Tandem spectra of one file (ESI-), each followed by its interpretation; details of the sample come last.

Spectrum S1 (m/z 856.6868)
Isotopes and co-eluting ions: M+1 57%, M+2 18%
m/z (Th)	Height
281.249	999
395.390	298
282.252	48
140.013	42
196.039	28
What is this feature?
Lipid PE 44:1 (C49H96NO8P, [M-H]-); chains and positions are not fixed. Confidence 0.98. Retention time: 27.2 min. CE 30.
Peaks: m/z 395.390 C26H51O2- | m/z 281.249 C18H33O2- | m/z 140.013 C2H7NO4P-

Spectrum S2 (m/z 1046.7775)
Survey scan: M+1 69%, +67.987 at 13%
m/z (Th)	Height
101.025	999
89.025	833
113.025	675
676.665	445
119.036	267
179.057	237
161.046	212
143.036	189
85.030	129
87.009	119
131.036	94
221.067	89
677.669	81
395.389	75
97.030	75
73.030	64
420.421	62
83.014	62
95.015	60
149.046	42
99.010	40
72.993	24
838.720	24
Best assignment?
C57H108NO15-; most likely C56H107NO13 as [M+HCOO]-. No structure assigned. Likely class: Sphingolipids. Confidence 0.92. Retention time: 26.5 min. CE 30.
Peaks: m/z 676.665 C44H86NO3- | m/z 420.421 C28H54NO- | m/z 395.389 C26H51O2- | m/z 221.067 C8H13O7- | m/z 179.057 C6H11O6- | m/z 161.046 C6H9O5- | m/z 149.046 C5H9O5- | m/z 143.036 C6H7O4- | m/z 131.036 C5H7O4- | m/z 119.036 C4H7O4- | m/z 113.025 C5H5O3- | m/z 101.025 C4H5O3- | m/z 97.030 C5H5O2- | m/z 95.015 C5H3O2- | m/z 89.025 C3H5O3- | m/z 87.009 C3H3O3- | m/z 85.030 C4H5O2- | m/z 83.014 C4H3O2- | m/z 73.030 C3H5O2-

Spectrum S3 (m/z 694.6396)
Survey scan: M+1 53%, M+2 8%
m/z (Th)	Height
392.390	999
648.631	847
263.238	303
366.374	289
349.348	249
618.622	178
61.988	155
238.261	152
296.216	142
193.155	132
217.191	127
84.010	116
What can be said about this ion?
The ion is C43H84NO5-. Likely class: Sphingolipids. Confidence 1.00. Retention time: 26.3 min. CE 30.
Peaks: m/z 648.631 C42H82NO3- (CH2O2 lost) | m/z 618.622 C41H80NO2- (C2H4O3 lost) | m/z 392.390 C26H50NO- | m/z 366.374 C24H48NO- | m/z 349.348 C24H45O- | m/z 296.216 C21H28O-• | m/z 263.238 C18H31O- | m/z 84.010 C3H2NO2-

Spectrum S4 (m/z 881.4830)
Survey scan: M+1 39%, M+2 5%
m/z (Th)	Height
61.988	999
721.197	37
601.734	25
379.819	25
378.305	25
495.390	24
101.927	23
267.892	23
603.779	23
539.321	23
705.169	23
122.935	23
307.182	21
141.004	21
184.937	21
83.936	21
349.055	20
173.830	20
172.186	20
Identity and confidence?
No annotation. Retention time: 27.4 min. CE 30.

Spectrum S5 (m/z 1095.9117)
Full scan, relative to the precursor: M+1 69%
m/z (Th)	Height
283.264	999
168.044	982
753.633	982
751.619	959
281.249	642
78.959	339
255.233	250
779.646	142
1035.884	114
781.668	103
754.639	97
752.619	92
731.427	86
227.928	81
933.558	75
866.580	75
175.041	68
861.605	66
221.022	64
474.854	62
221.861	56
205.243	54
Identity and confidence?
Unassigned. Retention time: 28.3 min. CE 30.

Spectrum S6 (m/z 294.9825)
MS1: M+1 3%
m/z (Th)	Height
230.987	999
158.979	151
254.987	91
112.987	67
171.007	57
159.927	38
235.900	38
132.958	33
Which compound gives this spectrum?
C6H3F7NaO4-; most likely C5H3F7O2 as [M-H+HCOONa]-. No structure assigned. Another ion of the same compound would help confirm this. Confidence 0.92. Retention time: 29.1 min. CE 30.
Peaks: m/z 230.987 C5H2F6NaO2- (CHFO2 lost) | m/z 171.007 C5H3F4O2- (CF3NaO2 lost)

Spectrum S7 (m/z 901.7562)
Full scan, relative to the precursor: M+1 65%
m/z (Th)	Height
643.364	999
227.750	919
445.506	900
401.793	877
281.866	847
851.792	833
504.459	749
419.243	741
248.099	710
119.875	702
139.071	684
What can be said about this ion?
No annotation. Retention time: 28.1 min. CE 30.

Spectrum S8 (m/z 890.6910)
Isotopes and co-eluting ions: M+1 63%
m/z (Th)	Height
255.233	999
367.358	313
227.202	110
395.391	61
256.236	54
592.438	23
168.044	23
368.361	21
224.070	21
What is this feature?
C49H97NO10P-; most likely C48H96NO8P as [M+HCOO]-. No structure assigned. Likely class: Glycerophospholipids. Confidence 0.92. Retention time: 26.4 min. CE 30.
Peaks: m/z 395.391 C26H51O2- | m/z 367.358 C24H47O2- | m/z 255.233 C16H31O2- | m/z 227.202 C14H27O2-

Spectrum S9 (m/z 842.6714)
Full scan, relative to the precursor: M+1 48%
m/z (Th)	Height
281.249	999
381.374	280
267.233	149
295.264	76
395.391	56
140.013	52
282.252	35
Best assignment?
No confident match or formula. Retention time: 26.9 min. CE 30.

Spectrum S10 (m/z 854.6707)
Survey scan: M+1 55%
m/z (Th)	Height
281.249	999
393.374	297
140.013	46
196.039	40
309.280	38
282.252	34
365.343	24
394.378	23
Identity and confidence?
C49H93NO8P-; most likely C49H94NO8P as [M-H]-. No structure assigned. Likely class: Glycerophospholipids. Confidence 0.97. Retention time: 26.3 min. CE 30.
Peaks: m/z 393.374 C26H49O2- | m/z 281.249 C18H33O2- | m/z 140.013 C2H7NO4P-

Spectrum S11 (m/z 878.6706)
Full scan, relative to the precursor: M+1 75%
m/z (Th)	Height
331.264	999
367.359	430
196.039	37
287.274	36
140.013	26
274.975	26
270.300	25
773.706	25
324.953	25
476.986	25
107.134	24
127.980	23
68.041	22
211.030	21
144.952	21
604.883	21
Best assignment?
Unknown. Retention time: 26.2 min. CE 30.

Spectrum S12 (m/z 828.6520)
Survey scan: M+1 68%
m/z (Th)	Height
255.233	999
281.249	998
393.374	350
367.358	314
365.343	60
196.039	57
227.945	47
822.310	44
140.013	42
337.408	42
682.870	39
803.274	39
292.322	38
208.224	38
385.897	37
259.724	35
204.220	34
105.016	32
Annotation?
phosphatidylethanolamine; PE 42:1; C47H92NO8P; [M-H]-. Retention time: 26.4 min. CE 30.
Peaks: m/z 393.374 C26H49O2- | m/z 367.358 C24H47O2- | m/z 365.343 C24H45O2- | m/z 281.249 C18H33O2- | m/z 255.233 C16H31O2- | m/z 196.039 C5H11NO5P- | m/z 140.013 C2H7NO4P-

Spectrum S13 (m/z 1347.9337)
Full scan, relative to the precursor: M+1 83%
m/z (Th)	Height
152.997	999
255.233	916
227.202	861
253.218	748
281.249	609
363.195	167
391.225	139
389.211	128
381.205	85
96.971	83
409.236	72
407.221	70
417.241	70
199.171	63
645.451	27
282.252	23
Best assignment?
Unassigned. Retention time: 27.7 min. CE 30.

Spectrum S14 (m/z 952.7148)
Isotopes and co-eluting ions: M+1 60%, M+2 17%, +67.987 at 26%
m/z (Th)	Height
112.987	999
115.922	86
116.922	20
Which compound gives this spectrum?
No annotation. Retention time: 26.7 min. CE 30.

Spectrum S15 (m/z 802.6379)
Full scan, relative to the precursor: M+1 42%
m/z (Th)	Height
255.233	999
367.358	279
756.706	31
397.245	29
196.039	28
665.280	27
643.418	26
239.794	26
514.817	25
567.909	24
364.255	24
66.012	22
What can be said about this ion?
phosphatidylethanolamine; PE 16:0_24:0; C45H90NO8P; [M-H]-. Branching and the place of the chain on the backbone are not determined. Retention time: 26.6 min. CE 30.
Peaks: m/z 367.358 C24H47O2- | m/z 255.233 C16H31O2-

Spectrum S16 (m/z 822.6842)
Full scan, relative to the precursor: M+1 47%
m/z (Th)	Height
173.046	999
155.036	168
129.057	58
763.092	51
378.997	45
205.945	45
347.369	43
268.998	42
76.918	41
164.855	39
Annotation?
Unknown. Retention time: 26.5 min. CE 30.

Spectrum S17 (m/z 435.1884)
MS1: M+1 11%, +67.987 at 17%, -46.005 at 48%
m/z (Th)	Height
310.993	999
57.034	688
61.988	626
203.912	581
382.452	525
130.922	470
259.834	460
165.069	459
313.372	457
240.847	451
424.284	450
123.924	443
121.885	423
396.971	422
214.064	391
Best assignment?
No annotation. Retention time: 26.4 min. CE 30.

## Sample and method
Source: Homo sapiens
MS platform: Thermo Q Exactive Orbitrap
Strain: MiaPaCa-2
Material: pancreatic cancer cells
Extract: methanol/MTBE/water lipid extraction (upper MTBE phase)
Sample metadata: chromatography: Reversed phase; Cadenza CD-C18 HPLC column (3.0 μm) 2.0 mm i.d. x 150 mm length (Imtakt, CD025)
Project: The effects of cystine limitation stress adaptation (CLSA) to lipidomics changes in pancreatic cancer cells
